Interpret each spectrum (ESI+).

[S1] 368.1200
117.0537[5][C5H9O3+] 136.0624[3] 148.0612[4] 162.0764[13] 188.0570[14][C8H6N5O+] 192.0527[9] 205.0992[4] 206.0645[5] 229.0991[3] 234.0620[5][C9H8N5O3+] 252.0721[100][C9H10N5O4+] 253.0743[6] 349.1392[3] 368.1220[24][C14H18N5O7+ precursor]
Annotation?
Ion C14H18N5O7+, likely [M+H]+ of C14H17N5O7; structure open. Estimated probability 0.98. Retention 141 s.
Ranked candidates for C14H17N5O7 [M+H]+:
- O=C(O)CC(Nc1ncnc2c1ncn2C1CC(O)C(CO)O1)C(=O)O (in silico) (0.21)
- something else (0.79)

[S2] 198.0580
85.0283[4][C4H5O2+] 108.0437[41][C6H6NO+ loss of C3H6OS] 109.0510[18][C6H7NO+•] 127.0213[2] 140.0147[2] 141.0242[5] 150.0545[3][C8H8NO2+ loss of CH4S] 151.0622[16][C8H9NO2+•] 155.0439[3] 156.0470[52][C7H10NOS+ loss of C2H2O] 157.0509[5] 180.0427[2] 192.0558[2] 198.0581[100][C9H12NO2S+ precursor]
What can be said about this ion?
Composition C9H12NO2S+; not identified further. Estimated probability 1.00. Retention 169 s.

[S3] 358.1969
86.0956[41][C5H12N+] 98.0957[17][C6H12N+] 132.1035[38] 142.0851[54][C7H12NO2+] 183.1122[16][C9H15N2O2+] 199.1069[77][C9H15N2O3+] 213.1232[26][C10H17N2O3+] 215.1402[24][C13H17N3+•] 227.1021[100][C10H15N2O4+] 228.1338[20][C10H18N3O3+] 259.1306[27][C14H17N3O2+•] 312.1894[45] 341.2166[39] 358.1970[100][C16H28N3O6+ precursor]
What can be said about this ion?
Ion C16H28N3O6+, likely [M+H]+ of C16H27N3O6; structure open. Likely class: Carboxylic acids and derivatives. Estimated probability 0.92. Retention 175 s.

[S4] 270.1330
75.0435[4][C3H7O2+] 103.0509[6] 113.0236[4][C5H5O3+] 121.0649[77][C8H9O+] 122.0675[5] 132.0658[16][C5H10NO3+] 137.0500[10] 148.0295[5] 150.0913[5][C9H12NO+] 154.0452[5] 252.1231[100][C13H18NO4+ loss of H2O] 253.0796[7] 253.1252[27] 270.1339[75][C13H20NO5+ precursor]
Annotation?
Ion C13H20NO5+, likely [M+H]+ of C13H19NO5; structure open. Estimated probability 0.93. Retention 51 s.

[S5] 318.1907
85.0282[18][C4H5O2+] 111.0816[6] 120.0822[5] 132.1011[6][C6H14NO2+] 136.0737[7] 139.0752[6][C8H11O2+] 157.0840[22] 158.1176[9][C8H16NO2+] 160.1351[6] 187.1057[6] 196.1294[7] 259.1077[6] 301.1173[7] 318.1938[100][C15H28NO6+ precursor]
What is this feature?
[M+H]+ of CAR 8:1;O2, C15H27NO6 (rule-based lipid annotation). The places of the oxygens and of any double bond are not determined. Retention 166 s.

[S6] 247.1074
120.0794[8] 129.0684[14] 130.0632[8] 132.0793[7] 144.0816[9] 146.0600[10][C9H8NO+] 156.0807[100][C11H10N+ loss of C2H5NO3] 157.0856[8] 170.0590[9][C11H8NO+ loss of C2H7NO2] 174.0908[29][C11H12NO+ loss of C2H3NO2] 188.0688[19] 229.0974[10][C13H13N2O2+ loss of H2O] 230.0799[30][C13H12NO3+ loss of NH3] 247.1069[58][C13H15N2O3+ precursor]
What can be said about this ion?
Ion C13H15N2O3+, likely [M+H]+ of C13H14N2O3; structure open. Estimated probability 0.93. Retention 152 s.
Ranked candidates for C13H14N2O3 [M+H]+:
- O=C(O)C1Cc2c([nH]c3ccccc23)C(CO)N1 (0.43)
- 2-amino-5-(1H-indol-3-yl)-4-oxopentanoic acid, NC(CC(=O)Cc1c[nH]c2ccccc12)C(=O)O (0.04)
- something else (0.53)

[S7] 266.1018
84.0436[17][C4H6NO+] 91.0536[22][C7H7+ benzyl/tropylium] 102.0552[14][C4H8NO2+] 130.0494[100][C5H8NO3+] 131.0524[7] 148.0596[51][C5H10NO4+] 149.0624[6] 220.0961[6][C12H14NO3+ loss of CH2O2] 248.0931[3] 266.1025[21][C13H16NO5+ precursor]
What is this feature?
N-Phenylacetylglutamic acid, C13H15NO5, [M+H]+, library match (level 2). SMILES O=C(O)CCC(NC(=O)Cc1ccccc1)C(=O)O. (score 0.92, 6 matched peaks). Retention 170 s.

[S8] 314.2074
81.0697[2] 84.0806[4] 86.0955[3] 98.0959[20][C6H12N+] 127.1220[8][C7H15N2+] 155.1171[21][C8H15N2O+] 158.1174[2] 169.1333[38][C9H17N2O+] 170.1340[2] 183.1124[40][C9H15N2O2+] 184.1166[5] 215.1392[100][C10H19N2O3+ loss of C5H9NO] 216.1436[10] 314.2079[55][C15H28N3O4+ precursor]
What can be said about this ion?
Tentative composition C15H28N3O4+. This ion alone may not settle the call. Estimated probability 0.56. Retention 169 s.

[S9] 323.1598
124.0749[34][C7H10NO+] 125.0775[2] 136.0750[21][C8H10NO+] 138.0934[2] 164.0703[85][C9H10NO2+] 165.0726[8] 182.0810[100][C9H12NO3+] 183.0844[6] 308.1211[2] 323.1642[3]
What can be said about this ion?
Tentative composition C16H23N2O5+. Estimated probability 0.51. Retention 183 s.

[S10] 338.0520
130.0852[8] 138.0116[4] 155.0383[27][C5H7N4S+] 156.0416[3] 172.0023[3] 178.0724[4] 189.0260[100][C5H9N4S2+] 190.0279[9] 191.0200[6] 231.1336[5] 259.0787[75][C8H15N6S2+ loss of HNO2S] 260.0799[9] 261.0764[3] 338.0498[11][C8H16N7O2S3+ precursor]
What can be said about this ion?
[M+H]+ of C8H15N7O2S3: famotidine, NC(N)=Nc1nc(CSCCC(N)=NS(N)(=O)=O)cs1. Likely class: Azoles. Estimated probability 0.94. Retention 136 s.
Ranked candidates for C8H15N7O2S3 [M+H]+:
- famotidine, NC(N)=Nc1nc(CSCCC(N)=NS(N)(=O)=O)cs1 (0.94)
- something else (0.06)

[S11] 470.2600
84.0431[13] 101.0703[41][C4H9N2O+] 132.1004[10] 183.1123[49][C9H15N2O2+] 197.1277[8][C10H17N2O2+] 211.1075[32][C10H15N2O3+] 242.1506[26] 243.1316[27][C9H17N5O3+•] 260.1596[28][C11H22N3O4+] 261.1640[8] 339.1666[100] 340.1722[24] 452.2523[13] 470.2645[36][C21H36N5O7+ precursor]
Annotation?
Ion C21H36N5O7+, likely [M+H]+ of C21H35N5O7; structure open. Likely class: Polypeptides. Estimated probability 0.96. Retention 190 s.
Ranked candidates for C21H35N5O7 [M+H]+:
- CC(C)CC(NC(=O)C(CCC(N)=O)NC(=O)C(NC(=O)C1CCC(=O)N1)C(C)C)C(=O)O (in silico) (0.12)
- CCC(C)C(NC(=O)C(CCC(N)=O)NC(=O)C(NC(=O)C1CCC(=O)N1)C(C)C)C(=O)O (in silico) (0.07)
- something else (0.81)

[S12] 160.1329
83.0849[8][C6H11+ loss of C2H7NO2] 97.1009[11][C7H13+ loss of CH5NO2] 107.0846[2] 124.1126[12][C8H14N+ loss of 2 H2O] 125.0957[12][C8H13O+ loss of H2O + NH3] 142.1223[82][C8H16NO+ loss of H2O] 143.1064[15][C8H15O2+ loss of NH3] 160.1329[100][C8H18NO2+ precursor]
Annotation?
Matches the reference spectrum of Pregabalin. Formula C8H17NO2, ion [M+H]+, structure CC(C)CC(CN)CC(=O)O. Belongs to Organic acids and derivatives > Carboxylic acids and derivatives. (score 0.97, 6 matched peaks). Retention 145 s.

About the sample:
Organism or sample type: Homo sapiens
Instrument: maXis impact HD
Preparation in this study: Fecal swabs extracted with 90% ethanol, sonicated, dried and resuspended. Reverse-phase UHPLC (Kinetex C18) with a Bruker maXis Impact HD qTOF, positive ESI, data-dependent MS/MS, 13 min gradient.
Extract: 90% ethanol-water
Method: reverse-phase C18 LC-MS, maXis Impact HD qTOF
Material: stool (fecal swab)
Data set: American Gut Phase 1 - Metabolomics
Keywords: human, stool, fecal, metabolome
